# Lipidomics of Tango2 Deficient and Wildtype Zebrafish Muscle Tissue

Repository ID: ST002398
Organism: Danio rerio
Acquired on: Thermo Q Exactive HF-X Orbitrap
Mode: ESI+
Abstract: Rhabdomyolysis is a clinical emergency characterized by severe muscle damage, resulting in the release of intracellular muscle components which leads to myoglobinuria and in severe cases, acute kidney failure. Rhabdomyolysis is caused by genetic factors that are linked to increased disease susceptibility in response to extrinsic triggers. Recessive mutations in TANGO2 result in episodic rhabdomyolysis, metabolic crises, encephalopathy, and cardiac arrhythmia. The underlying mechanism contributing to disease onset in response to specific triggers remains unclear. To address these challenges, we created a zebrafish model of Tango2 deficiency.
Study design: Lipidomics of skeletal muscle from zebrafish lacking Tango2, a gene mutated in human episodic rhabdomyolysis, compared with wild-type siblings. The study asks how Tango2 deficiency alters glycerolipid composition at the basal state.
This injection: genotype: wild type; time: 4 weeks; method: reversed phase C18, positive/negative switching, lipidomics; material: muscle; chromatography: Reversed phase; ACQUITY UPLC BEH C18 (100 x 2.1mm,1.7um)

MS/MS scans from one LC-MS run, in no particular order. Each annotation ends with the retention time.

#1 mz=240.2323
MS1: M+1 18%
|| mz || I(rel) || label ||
|| 240.232 || 100 || precursor ||
|| 183.175 || 4 || C12H23O+ (C3H7N lost) ||
|| 109.102 || 1 || C8H13+ ||
|| 95.086 || 1 || C7H11+ ||
|| 57.071 || 1 || C4H9+ ||
|| 58.066 || 1 || C3H8N+ ||
|| 85.102 || 1 || C6H13+ ||
|| 71.086 || 1 || C5H11+ ||
|| 216.907 || 1 ||  ||
|| 83.086 || 1 || C6H11+ ||
Composition C15H30NO+; not identified further. (p = 1.00). RT 41 s.

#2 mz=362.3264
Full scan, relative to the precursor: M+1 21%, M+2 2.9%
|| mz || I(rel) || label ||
|| 362.327 || 100 || precursor ||
|| 120.102 || 12 || C5H14NO2+ ||
|| 102.092 || 3 || C5H12NO+ ||
|| 75.045 || 2 || C3H7O2+ ||
|| 318.301 || 2 || C18H40NO3+ (C2H4O lost) ||
|| 57.070 || 1 || C4H9+ ||
|| 88.076 || 1 || C4H10NO+ ||
|| 132.102 || 1 || C6H14NO2+ ||
|| 58.066 || 1 || C3H8N+ ||
|| 71.086 || 1 || C5H11+ ||
|| 343.137 || 1 ||  ||
|| 85.102 || 1 || C6H13+ ||
Composition C20H44NO4+; not identified further. (p = 1.00). RT 50 s.

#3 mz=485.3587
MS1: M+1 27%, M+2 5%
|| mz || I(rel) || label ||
|| 485.359 || 100 || precursor ||
|| 102.092 || 78 || C5H12NO+ ||
|| 184.170 || 32 || C11H22NO+ ||
|| 302.196 || 16 || C15H28NO5+ ||
|| 385.270 || 7 || C20H37N2O5+ ||
|| 123.117 || 6 || C9H15+ ||
|| 128.107 || 5 || C7H14NO+ ||
|| 202.108 || 4 || C9H16NO4+ ||
|| 84.081 || 3 ||  ||
|| 345.239 || 2 ||  ||
Ion C26H49N2O6+, likely [M+H]+ of C26H48N2O6; structure open. (p = 0.99). RT 64 s.
Structure candidates for C26H48N2O6 [M+H]+, most likely first: 49% CC1(C)CC(OC(=O)CCC(=O)OC2CC(C)(C)N(CCO)C(C)(C)C2)CC(C)(C)N1CCO; 5% CCON1C(C)(C)CC(OC(=O)CCC(=O)OC2CC(C)(C)N(OCC)C(C)(C)C2)CC1(C)C; 46% something else

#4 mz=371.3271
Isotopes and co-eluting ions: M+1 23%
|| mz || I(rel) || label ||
|| 268.264 || 100 || C17H34NO+ ||
|| 91.058 || 8 ||  ||
|| 285.010 || 8 ||  ||
|| 89.060 || 6 ||  ||
|| 136.040 || 5 ||  ||
|| 73.047 || 5 ||  ||
|| 133.087 || 3 ||  ||
|| 355.070 || 2 ||  ||
Composition C21H43N2O3+; not identified further. (p = 1.00). RT 51 s.

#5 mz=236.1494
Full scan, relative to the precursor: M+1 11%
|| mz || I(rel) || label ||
|| 236.149 || 100 || precursor ||
|| 58.066 || 2 || C3H8N+ ||
|| 60.082 || 2 || C3H10N+ ||
|| 87.045 || 1 || C4H7O2+ ||
|| 131.071 || 1 || C6H11O3+ ||
|| 75.045 || 1 || C3H7O2+ ||
|| 57.034 || 1 || C3H5O+ ||
|| 59.074 || 1 ||  ||
|| 194.068 || 1 ||  ||
|| 218.067 || 1 ||  ||
|| 105.055 || 1 || C4H9O3+ ||
Composition C10H22NO5+; not identified further. Likely class: Carboxylic acids and derivatives. (p = 0.99). RT 66 s.

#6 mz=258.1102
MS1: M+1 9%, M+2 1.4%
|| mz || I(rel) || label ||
|| 104.107 || 100 || C5H14NO+ ||
|| 258.110 || 22 || precursor ||
|| 184.074 || 8 || C5H15NO4P+ (C3H6O2 lost) ||
|| 125.000 || 8 || C2H6O4P+ ||
|| 86.097 || 5 || C5H12N+ ||
|| 171.063 || 3 ||  ||
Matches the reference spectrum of Glycero-3-phosphocholine. Formula C8H21NO6P, ion [M]+, structure C[N+](C)(C)CCOP(=O)(O)OCC(O)CO. RT 67 s.

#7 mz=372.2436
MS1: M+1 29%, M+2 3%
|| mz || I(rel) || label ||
|| 372.244 || 100 || precursor ||
|| 356.212 || 1 || C24H26N3+ (CH4 lost) ||
|| 357.221 || 1 || C24H27N3+• ||
|| 311.990 || 1 ||  ||
Composition C25H30N3+; not identified further. (p = 0.92). RT 72 s.

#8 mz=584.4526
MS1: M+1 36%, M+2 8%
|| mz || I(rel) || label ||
|| 132.102 || 100 || C6H14NO2+ ||
|| 86.097 || 45 || C5H12N+ ||
|| 132.078 || 5 ||  ||
|| 216.770 || 3 ||  ||
|| 102.092 || 3 ||  ||
|| 417.337 || 3 ||  ||
|| 216.797 || 3 ||  ||
The ion is best explained as C33H62NO7+. RT 73 s.

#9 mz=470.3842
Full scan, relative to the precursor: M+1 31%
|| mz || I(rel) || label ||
|| 417.337 || 100 || C27H45O3+ (2 H2O + NH3 lost) ||
|| 399.326 || 89 || C27H43O2+ (H9NO3 lost) ||
|| 215.104 || 16 ||  ||
|| 145.101 || 8 || C11H13+ ||
|| 159.117 || 8 || C12H15+ ||
|| 253.196 || 8 || C19H25+ ||
|| 381.316 || 7 || C27H41O+ (H11NO4 lost) ||
|| 213.164 || 6 || C16H21+ ||
|| 109.102 || 5 || C8H13+ ||
|| 305.248 || 5 ||  ||
|| 147.117 || 4 || C11H15+ ||
|| 291.232 || 4 ||  ||
|| 231.174 || 4 ||  ||
|| 161.133 || 4 ||  ||
|| 255.211 || 4 ||  ||
|| 227.179 || 4 ||  ||
|| 215.082 || 3 ||  ||
|| 271.208 || 3 ||  ||
|| 245.190 || 3 ||  ||
|| 173.133 || 3 ||  ||
|| 107.086 || 3 ||  ||
|| 121.101 || 3 ||  ||
|| 133.101 || 3 ||  ||
|| 60.889 || 3 ||  ||
|| 135.117 || 2 ||  ||
|| 215.139 || 2 ||  ||
|| 81.071 || 2 ||  ||
|| 215.178 || 2 ||  ||
|| 95.086 || 2 ||  ||
|| 149.132 || 2 ||  ||
|| 241.196 || 2 ||  ||
|| 199.149 || 2 ||  ||
|| 123.117 || 2 ||  ||
[M+NH4]+ of C27H48O5: Latimerol, CC(CCCC(CO)CO)C1CCC2C3C(O)CC4CC(O)CCC4(C)C3CC(O)C12C, or an isomer much like it. (p = 0.91). RT 68 s.
Structure candidates for C27H48O5 [M+NH4]+, most likely first: 14% Latimerol, CC(CCCC(CO)CO)C1CCC2C3C(O)CC4CC(O)CCC4(C)C3CC(O)C12C; 86% something else

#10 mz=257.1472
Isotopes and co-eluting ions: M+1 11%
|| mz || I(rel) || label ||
|| 140.068 || 100 || C5H11NNaO2+ ||
|| 257.147 || 5 || precursor ||
|| 104.107 || 3 ||  ||
Composition C10H22N2NaO4+; not identified further. Likely class: Carboxylic acids and derivatives. (p = 0.96). RT 71 s.

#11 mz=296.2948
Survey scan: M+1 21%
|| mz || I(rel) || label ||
|| 296.295 || 100 || precursor ||
|| 57.071 || 1 || C4H9+ ||
|| 95.086 || 1 || C7H11+ ||
|| 71.086 || 1 || C5H11+ ||
|| 239.236 || 1 ||  ||
|| 70.066 || 1 || C4H8N+ ||
|| 154.005 || 1 ||  ||
|| 85.102 || 1 || C6H13+ ||
|| 90.977 || 1 ||  ||
|| 83.086 || 1 || C6H11+ ||
|| 218.869 || 1 ||  ||
|| 165.110 || 1 ||  ||
|| 223.093 || 1 ||  ||
|| 58.066 || 1 || C3H8N+ ||
|| 81.071 || 1 || C6H9+ ||
|| 109.102 || 1 || C8H13+ ||
Composition C19H38NO+; not identified further. (p = 0.95). RT 60 s.

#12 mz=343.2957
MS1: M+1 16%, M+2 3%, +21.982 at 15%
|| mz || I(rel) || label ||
|| 240.232 || 100 || C15H30NO+ ||
|| 91.058 || 2 ||  ||
Composition C19H39N2O3+; not identified further. (p = 1.00). RT 33 s.

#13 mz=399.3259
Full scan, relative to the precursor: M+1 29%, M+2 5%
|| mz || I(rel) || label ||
|| 399.326 || 100 || precursor ||
|| 145.101 || 12 || C11H13+ ||
|| 159.117 || 11 || C12H15+ ||
|| 213.164 || 9 || C16H21+ ||
|| 109.102 || 8 || C8H13+ ||
|| 253.195 || 7 || C19H25+ ||
|| 227.179 || 7 ||  ||
|| 199.148 || 6 || C15H19+ ||
|| 95.086 || 5 || C7H11+ ||
|| 81.071 || 5 || C6H9+ ||
|| 255.211 || 5 || C19H27+ ||
|| 173.133 || 5 || C13H17+ ||
|| 107.086 || 5 || C8H11+ ||
|| 147.117 || 5 || C11H15+ ||
|| 161.133 || 4 || C12H17+ ||
|| 135.117 || 4 || C10H15+ ||
|| 171.117 || 4 || C13H15+ ||
|| 241.195 || 4 ||  ||
|| 215.268 || 4 ||  ||
|| 119.086 || 4 || C9H11+ ||
|| 133.102 || 4 || C10H13+ ||
|| 121.101 || 4 || C9H13+ ||
|| 185.133 || 3 || C14H17+ ||
|| 67.055 || 3 || C5H7+ ||
|| 123.117 || 3 || C9H15+ ||
|| 381.316 || 3 || C27H41O+ (H2O lost) ||
|| 215.180 || 3 || C16H23+ ||
|| 157.102 || 3 || C12H13+ ||
|| 131.086 || 3 || C10H11+ ||
|| 105.070 || 3 || C8H9+ ||
|| 201.164 || 3 || C15H21+ ||
|| 93.070 || 2 || C7H9+ ||
|| 149.133 || 2 || C11H17+ ||
|| 175.148 || 2 || C13H19+ ||
|| 83.086 || 2 || C6H11+ ||
|| 187.148 || 2 || C14H19+ ||
Composition C27H43O2+; not identified further. May be an in-source fragment. (p = 1.00). RT 67 s.
